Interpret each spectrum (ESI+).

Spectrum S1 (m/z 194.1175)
(89.0597,0.02)
(107.0491,0.04) (C7H7O+ (C4H9NO lost))
(135.0439,0.51) (C8H7O2+ (C3H9N lost))
(136.0473,0.05)
(194.1174,1.00) (C11H16NO2+ (precursor))
Result: The ion is C11H16NO2+. Confidence 0.99. tR 5.4 min.

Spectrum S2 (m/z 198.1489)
(98.0964,0.24) (C6H12N+)
(99.0806,0.08) (C6H11O+ (C5H9NO lost))
(100.0756,0.40) (C5H10NO+ (C6H10O lost))
(101.0598,0.38) (C5H9O2+ (C6H11N lost))
(121.1014,0.52) (C9H13+ (C2H7NO2 lost))
(122.0967,0.29) (C8H12N+ (C3H8O2 lost))
(123.0804,1.00) (C8H11O+ (C3H9NO lost))
(129.9791,0.39)
(141.0909,0.34) (C8H13O2+ (C3H7N lost))
(147.9900,0.10)
(157.9742,0.08)
(175.9834,0.08)
(181.1219,0.10) (C11H17O2+ (NH3 lost))
(198.1485,0.84) (C11H20NO2+ (precursor))
Result: The ion is C11H20NO2+. Confidence 1.00. tR 0.6 min.

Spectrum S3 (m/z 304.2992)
(91.0542,0.43) (C7H7+)
(91.8643,0.01)
(92.0576,0.03)
(212.2375,0.28) (C14H30N+ (C7H8 lost))
(213.2407,0.03)
(244.8398,0.02)
(256.2644,0.03)
(304.3000,1.00) (C21H38N+ (precursor))
Result: Benzododecinium, CCCCCCCCCCCC[N+](C)(C)Cc1ccccc1 or a close isomer (C21H38N, [M]+). Likely class: Benzene and substituted derivatives. Confidence 0.95. tR 3.7 min.
Possible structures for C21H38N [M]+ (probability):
  0.95 Benzododecinium, CCCCCCCCCCCC[N+](C)(C)Cc1ccccc1
  0.05 other

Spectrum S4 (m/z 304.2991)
(91.0542,0.51) (C7H7+)
(147.0769,0.05)
(167.0939,0.05)
(212.2372,0.11) (C14H30N+ (C7H8 lost))
(249.2481,0.05)
(300.3145,0.06)
(304.2989,1.00) (C21H38N+ (precursor))
Result: The ion is C21H38N+. Confidence 0.99. tR 4.2 min.

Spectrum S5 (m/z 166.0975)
(83.0604,0.01)
(98.0965,0.01)
(120.0806,0.21)
(121.0841,0.04)
(123.0911,0.01)
(124.0868,1.00) (C6H10N3+ (C2H2O lost))
(125.0711,0.08) (C6H9N2O+ (C2H3N lost))
(125.0824,0.02)
(125.0905,0.11)
(125.1071,0.23)
(126.1275,0.02)
(139.1227,0.07)
(149.0705,0.02)
(166.0975,0.29) (C8H12N3O+ (precursor))
Result: C8H12N3O+; most likely C8H11N3O as [M+H]+. No structure assigned. Confidence 0.96. tR 2.9 min.
Possible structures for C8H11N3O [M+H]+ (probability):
  0.08 N-(2,5-dimethylpyrimidin-4-yl)acetamide, CC(=O)Nc1nc(C)ncc1C (in silico)
  0.03 N-(4,6-dimethylpyrimidin-2-yl)acetamide, CC(=O)Nc1nc(C)cc(C)n1
  0.89 other

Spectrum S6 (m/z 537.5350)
(154.0632,0.02)
(281.2946,0.35) (C18H37N2+)
(282.2779,1.00) (C18H36NO+)
(283.2820,0.23)
(299.3051,0.20) (C18H39N2O+)
(400.2521,0.02)
(431.4406,0.03)
(477.0779,0.02)
(537.5343,0.05) (C34H69N2O2+ (precursor))
Result: C34H69N2O2+; most likely C34H68N2O2 as [M+H]+. No structure assigned. Confidence 1.00. tR 1.2 min.
Possible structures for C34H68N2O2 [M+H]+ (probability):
  0.61 N-[2-(hexadecanoylamino)ethyl]hexadecanamide, CCCCCCCCCCCCCCCC(=O)NCCNC(=O)CCCCCCCCCCCCCCC
  0.39 other

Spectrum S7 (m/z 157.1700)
(81.0694,0.01) (C6H9+ (C3H12N2 lost))
(85.1012,0.08) (C6H13+ (C3H8N2 lost))
(86.0964,0.10) (C5H12N+ (C4H9N lost))
(88.1121,0.07) (C5H14N+ (C4H7N lost))
(98.0964,0.12) (C6H12N+ (C3H9N lost))
(101.1075,0.09) (C5H13N2+ (C4H8 lost))
(102.0549,0.03)
(112.1120,0.27) (C7H14N+ (C2H7N lost))
(113.1079,0.01) (C6H13N2+ (C3H8 lost))
(114.0912,0.05)
(135.9709,0.02)
(141.1378,0.01) (C8H17N2+ (CH4 lost))
(148.0992,0.01)
(157.1700,1.00) (C9H21N2+ (precursor))
Result: The ion is C9H21N2+. Confidence 0.98. tR 3.6 min.

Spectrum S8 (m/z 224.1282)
(79.0541,0.07) (C6H7+)
(91.0540,0.08) (C7H7+)
(93.0698,0.24) (C7H9+)
(119.0490,0.08) (C8H7O+)
(121.0643,0.15) (C8H9O+)
(165.0546,0.40) (C9H9O3+ (C3H9N lost))
(166.0573,0.04)
(224.1285,1.00) (C12H18NO3+ (precursor))
Result: The ion is C12H18NO3+. Confidence 1.00. tR 11.7 min.
Possible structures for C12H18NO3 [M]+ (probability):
  0.10 tyrosine betaine, C[N+](C)(C)C(Cc1ccc(O)cc1)C(=O)O
  0.05 C[N+](C)(C)CC(OC(=O)O)c1ccccc1 (in silico)
  0.85 other

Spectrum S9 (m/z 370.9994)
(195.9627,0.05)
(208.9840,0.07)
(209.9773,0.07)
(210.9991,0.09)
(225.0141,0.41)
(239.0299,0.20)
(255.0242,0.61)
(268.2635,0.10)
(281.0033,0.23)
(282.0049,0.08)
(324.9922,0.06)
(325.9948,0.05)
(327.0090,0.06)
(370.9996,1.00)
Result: No confident match or formula. tR 6.1 min.

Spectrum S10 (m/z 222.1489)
(111.9682,0.11)
(112.9665,0.08)
(139.9631,0.04)
(140.9612,0.03)
(153.9801,0.04)
(157.9740,0.04)
(158.9724,0.09)
(162.1276,0.48) (C11H16N+ (C2H4O2 lost))
(163.1309,0.09)
(164.1071,0.37) (C10H14NO+ (C3H6O lost))
(165.1108,0.03)
(204.1381,1.00) (C13H18NO+ (H2O lost))
(205.1418,0.26)
(222.1494,0.21) (C13H20NO2+ (precursor))
Result: The ion is C13H20NO2+. Confidence 0.99. tR 2.7 min.

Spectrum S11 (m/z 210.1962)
(110.8894,0.02)
(125.1073,0.16) (C7H13N2+ (C5H11N lost))
(139.1227,0.39) (C8H15N2+ (C4H9N lost))
(141.1385,0.03)
(148.0763,0.02)
(167.1543,1.00) (C10H19N2+ (C2H5N lost))
(168.1576,0.14)
(193.0971,0.13)
(210.1959,0.03) (C12H24N3+ (precursor))
Result: The ion is C12H24N3+. Confidence 0.93. tR 0.6 min.

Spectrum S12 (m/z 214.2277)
(82.0189,0.05)
(84.8898,0.05)
(86.0769,0.04)
(98.0960,0.08) (C6H12N+)
(98.1025,0.05)
(100.0741,0.04)
(100.1121,1.00) (C6H14N+)
(101.1151,0.08)
(126.1275,0.06) (C8H16N+ (C4H12N2 lost))
(139.9194,0.05)
(143.1545,0.08) (C8H19N2+ (C4H9N lost))
(169.1694,0.25) (C10H21N2+ (C2H7N lost))
(214.2280,0.26) (C12H28N3+ (precursor))
Result: C12H28N3+; most likely C12H27N3 as [M+H]+. No structure assigned. Confidence 0.97. tR 4.9 min.

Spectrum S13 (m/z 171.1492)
(83.0855,0.05) (C6H11+ (C3H8N2O lost))
(89.0709,0.28) (C3H9N2O+ (C6H10 lost))
(100.1120,1.00) (C6H14N+ (C3H5NO lost))
(101.1155,0.08)
(112.0838,0.01)
(128.1432,0.05) (C8H18N+ (HNCO lost))
(154.0952,0.02)
(171.1491,0.36) (C9H19N2O+ (precursor))
Result: C9H19N2O+; most likely C9H18N2O as [M+H]+. No structure assigned. Confidence 0.95. tR 0.6 min.
Possible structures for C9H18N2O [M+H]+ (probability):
  0.16 1-Cyclohexyl-3-ethylurea, CCNC(=O)NC1CCCCC1
  0.07 2-amino-N-cyclohexylpropanamide, CC(N)C(=O)NC1CCCCC1
  0.77 other

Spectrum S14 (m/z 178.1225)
(88.0216,0.13)
(91.0541,0.08) (C7H7+ (C4H9NO lost))
(119.0492,0.37) (C8H7O+ (C3H9N lost))
(120.0524,0.05)
(124.9648,0.04)
(128.9512,0.06)
(150.0553,0.03)
(155.9747,0.08)
(178.1224,1.00) (C11H16NO+ (precursor))
Result: The ion is C11H16NO+. Confidence 0.99. tR 2.9 min.
Possible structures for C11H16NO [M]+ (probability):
  0.10 [(E)-2-(4-hydroxyphenyl)ethenyl]-trimethylazanium, C[N+](C)(C)C=Cc1ccc(O)cc1
  0.04 trimethyl(phenacyl)azanium, C[N+](C)(C)CC(=O)c1ccccc1
  0.86 other

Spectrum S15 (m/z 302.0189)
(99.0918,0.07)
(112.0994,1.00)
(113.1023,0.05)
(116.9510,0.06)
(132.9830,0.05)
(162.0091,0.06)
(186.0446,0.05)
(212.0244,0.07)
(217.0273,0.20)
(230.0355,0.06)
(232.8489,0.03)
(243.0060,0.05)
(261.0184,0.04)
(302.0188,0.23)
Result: No confident match or formula. tR 5.8 min.

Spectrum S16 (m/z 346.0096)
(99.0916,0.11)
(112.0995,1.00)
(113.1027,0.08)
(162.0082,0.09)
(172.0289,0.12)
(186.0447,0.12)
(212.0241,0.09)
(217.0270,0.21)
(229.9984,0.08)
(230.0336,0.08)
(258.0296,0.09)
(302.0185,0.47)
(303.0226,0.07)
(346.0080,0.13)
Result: Not annotated. tR 6.3 min.

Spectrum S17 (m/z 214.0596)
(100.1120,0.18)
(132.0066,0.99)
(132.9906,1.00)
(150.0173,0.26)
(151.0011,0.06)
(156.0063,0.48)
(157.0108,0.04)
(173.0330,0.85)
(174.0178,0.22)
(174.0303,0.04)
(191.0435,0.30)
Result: Unassigned. tR 4.1 min.

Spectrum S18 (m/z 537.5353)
(88.9041,0.02)
(281.2942,0.30) (C18H37N2+)
(282.2781,1.00) (C18H36NO+)
(283.2812,0.24)
(299.3047,0.23) (C18H39N2O+)
(300.3104,0.03)
(472.1120,0.03)
(537.5334,0.05) (C34H69N2O2+ (precursor))
Result: C34H69N2O2+; most likely C34H68N2O2 as [M+H]+. No structure assigned. Confidence 1.00. tR 1.7 min.
Possible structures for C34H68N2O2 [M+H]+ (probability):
  0.61 N-[2-(hexadecanoylamino)ethyl]hexadecanamide, CCCCCCCCCCCCCCCC(=O)NCCNC(=O)CCCCCCCCCCCCCCC
  0.39 other

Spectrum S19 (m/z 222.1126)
(91.0542,0.21) (C7H7+)
(107.0496,0.02)
(112.9670,0.02)
(118.0410,0.03)
(119.0491,0.60) (C8H7O+)
(120.0523,0.08)
(135.0440,0.23) (C8H7O2+ (C4H9NO lost))
(140.9614,0.03)
(163.0387,0.13) (C9H7O3+ (C3H9N lost))
(164.1067,0.02)
(178.1225,0.58) (C11H16NO+ (CO2 lost))
(179.1257,0.11)
(204.1380,0.11)
(222.1125,1.00) (C12H16NO3+ (precursor))
Result: The ion is C12H16NO3+. Confidence 1.00. tR 5.2 min.

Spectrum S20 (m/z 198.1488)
(85.9522,0.04)
(94.9682,0.04)
(98.0963,0.22) (C6H12N+)
(99.0806,0.05) (C6H11O+ (C5H9NO lost))
(100.0756,0.19) (C5H10NO+ (C6H10O lost))
(101.0595,0.24) (C5H9O2+ (C6H11N lost))
(117.9787,0.05)
(121.1010,0.27) (C9H13+ (C2H7NO2 lost))
(122.0960,0.16) (C8H12N+ (C3H8O2 lost))
(123.0803,1.00) (C8H11O+ (C3H9NO lost))
(124.0837,0.07)
(141.0907,0.22) (C8H13O2+ (C3H7N lost))
(181.1221,0.26) (C11H17O2+ (NH3 lost))
(198.1481,0.60) (C11H20NO2+ (precursor))
Result: The ion is C11H20NO2+. Confidence 1.00. tR 1.4 min.

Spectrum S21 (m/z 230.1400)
(82.0652,0.03) (C5H8N+)
(96.9120,0.02)
(110.8442,0.02)
(124.0867,0.16) (C6H10N3+)
(148.0865,0.02) (C8H10N3+ (C4H6N2 lost))
(149.0820,0.02) (C7H9N4+ (C5H7N lost))
(195.1378,0.03)
(230.1397,1.00) (C12H16N5+ (precursor))
Result: The ion is C12H16N5+. Likely class: Diazines. Confidence 0.99. tR 1.9 min.

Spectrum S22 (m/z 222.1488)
(111.9682,0.09)
(112.9667,0.03)
(119.0489,0.09) (C8H7O+)
(121.0882,0.03)
(139.9635,0.05)
(157.9737,0.08)
(158.9723,0.08)
(162.1276,0.52) (C11H16N+ (C2H4O2 lost))
(163.1310,0.08)
(164.1069,0.38) (C10H14NO+ (C3H6O lost))
(178.1226,0.14) (C11H16NO+ (C2H4O lost))
(204.1382,1.00) (C13H18NO+ (H2O lost))
(205.1414,0.25)
(222.1487,0.16) (C13H20NO2+ (precursor))
Result: The ion is C13H20NO2+. Confidence 0.99. tR 3.4 min.

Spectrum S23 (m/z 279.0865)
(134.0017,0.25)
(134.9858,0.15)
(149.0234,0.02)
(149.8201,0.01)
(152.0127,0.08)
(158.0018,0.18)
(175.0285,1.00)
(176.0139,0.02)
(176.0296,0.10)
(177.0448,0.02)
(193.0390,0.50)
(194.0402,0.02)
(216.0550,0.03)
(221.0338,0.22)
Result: Not annotated. tR 4.1 min.

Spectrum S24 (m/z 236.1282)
(90.9767,0.05)
(91.0541,0.06) (C7H7+)
(105.0698,0.05) (C8H9+)
(131.0492,0.06) (C9H7O+)
(133.0647,0.30) (C9H9O+)
(149.0601,0.17) (C9H9O2+ (C4H9NO lost))
(150.0643,0.04)
(159.1169,0.06) (C12H15+ (CH3NO3 lost))
(177.0546,0.55) (C10H9O3+ (C3H9N lost))
(179.1059,0.06) (C11H15O2+ (C2H3NO lost))
(192.1388,0.15) (C12H18NO+ (CO2 lost))
(219.1755,0.04)
(236.1279,1.00) (C13H18NO3+ (precursor))
Result: The ion is C13H18NO3+. Confidence 1.00. tR 12.2 min.

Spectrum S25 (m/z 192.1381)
(94.0168,0.02)
(105.0698,0.23) (C8H9+ (C4H9NO lost))
(133.0647,0.76) (C9H9O+ (C3H9N lost))
(134.0680,0.06)
(151.9153,0.03)
(192.1381,1.00) (C12H18NO+ (precursor))
Result: The ion is C12H18NO+. Confidence 1.00. tR 4.2 min.
Possible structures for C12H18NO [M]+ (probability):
  0.22 trimethyl-[2-(4-methylphenyl)-2-oxoethyl]azanium, Cc1ccc(C(=O)C[N+](C)(C)C)cc1
  0.78 other

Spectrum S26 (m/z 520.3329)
(87.0441,0.06) (C4H7O2+)
(88.9114,0.04)
(89.0598,1.00) (C4H9O2+ (piece *CCOCCO))
(133.0859,0.80) (C6H13O3+ (piece *CCOCCOCCO))
(177.1127,0.14) (C8H17O4+ (piece *CCOCCOCCOCCO))
(220.1454,0.05)
(503.3079,0.06) (C22H47O12+ (NH3 lost))
Result: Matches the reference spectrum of undecaethylene glycol. Formula C22H46O12, ion [M+NH4]+, structure OCCOCCOCCOCCOCCOCCOCCOCCOCCOCCOCCO. (Organooxygen compounds). tR 3.7 min.

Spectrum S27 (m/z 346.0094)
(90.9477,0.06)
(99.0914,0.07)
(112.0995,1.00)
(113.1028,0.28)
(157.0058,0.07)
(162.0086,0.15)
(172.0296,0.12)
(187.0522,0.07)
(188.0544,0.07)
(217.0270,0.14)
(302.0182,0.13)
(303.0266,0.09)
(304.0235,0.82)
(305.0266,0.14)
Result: Unassigned. tR 5.8 min.

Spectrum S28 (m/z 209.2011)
(98.0964,0.05) (C6H12N+)
(100.1119,0.11) (C6H14N+)
(111.0915,0.04) (C6H11N2+ (C7H14 lost))
(122.0959,0.02)
(125.1070,0.10) (C7H13N2+ (C6H12 lost))
(139.1228,0.81) (C8H15N2+ (C5H10 lost))
(155.0140,0.03)
(167.1543,0.63) (C10H19N2+ (C3H6 lost))
(168.0768,0.03)
(192.1025,0.03)
(200.0598,0.03)
(209.2010,1.00) (C13H25N2+ (precursor))
Result: The ion is C13H25N2+. Confidence 0.99. tR 3.5 min.

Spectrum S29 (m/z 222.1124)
(91.0540,0.17) (C7H7+)
(118.0413,0.03)
(119.0491,0.49) (C8H7O+)
(120.0522,0.07)
(135.0439,0.15) (C8H7O2+ (C4H9NO lost))
(136.0475,0.02)
(158.9723,0.02)
(162.1276,0.03)
(163.0384,0.11) (C9H7O3+ (C3H9N lost))
(164.1062,0.02)
(178.1225,0.46) (C11H16NO+ (CO2 lost))
(179.1257,0.08)
(204.1383,0.07)
(222.1124,1.00) (C12H16NO3+ (precursor))
Result: The ion is C12H16NO3+. Confidence 1.00. tR 5.9 min.

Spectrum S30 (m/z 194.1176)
(78.9605,0.03)
(89.0597,0.57)
(107.0703,0.03)
(133.0859,0.13)
(135.0440,0.42) (C8H7O2+ (C3H9N lost))
(148.1120,0.11) (C10H14N+ (CH2O2 lost))
(167.8375,0.03)
(176.1071,0.19) (C11H14NO+ (H2O lost))
(184.0992,0.03)
(194.1175,1.00) (C11H16NO2+ (precursor))
Result: The ion is C11H16NO2+. Confidence 0.99. tR 3.4 min.

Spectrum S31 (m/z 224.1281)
(91.0543,0.04) (C7H7+)
(93.0699,0.29) (C7H9+)
(119.0491,0.08) (C8H7O+)
(121.0647,0.20) (C8H9O+)
(165.0548,0.38) (C9H9O3+ (C3H9N lost))
(224.1287,1.00) (C12H18NO3+ (precursor))
Result: The ion is C12H18NO3+. Confidence 1.00. tR 11.2 min.

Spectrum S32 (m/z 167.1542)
(89.0597,0.01)
(121.0841,0.03)
(122.0961,0.01) (C8H12N+ (C2H7N lost))
(124.0867,0.04)
(125.0824,0.01)
(125.0909,0.07)
(125.1071,0.15) (C7H13N2+ (C3H6 lost))
(126.0753,0.01)
(126.1106,0.01)
(138.1150,0.01)
(139.1229,0.05) (C8H15N2+ (C2H4 lost))
(150.0551,0.01)
(167.1541,1.00) (C10H19N2+ (precursor))
Result: The ion is C10H19N2+. Confidence 0.98. tR 2.7 min.

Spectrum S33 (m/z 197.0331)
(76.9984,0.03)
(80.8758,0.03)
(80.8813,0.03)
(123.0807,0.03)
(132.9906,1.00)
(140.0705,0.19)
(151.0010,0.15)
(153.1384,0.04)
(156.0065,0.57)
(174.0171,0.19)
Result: No confident match or formula. tR 4.1 min.

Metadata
MS platform: Q Exactive
Run type: blank
Method: HILIC positive DDA Q Exactive
Dataset: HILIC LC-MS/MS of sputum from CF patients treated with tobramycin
Tags: Cystic fibrosis, HILIC, Sputum
Repository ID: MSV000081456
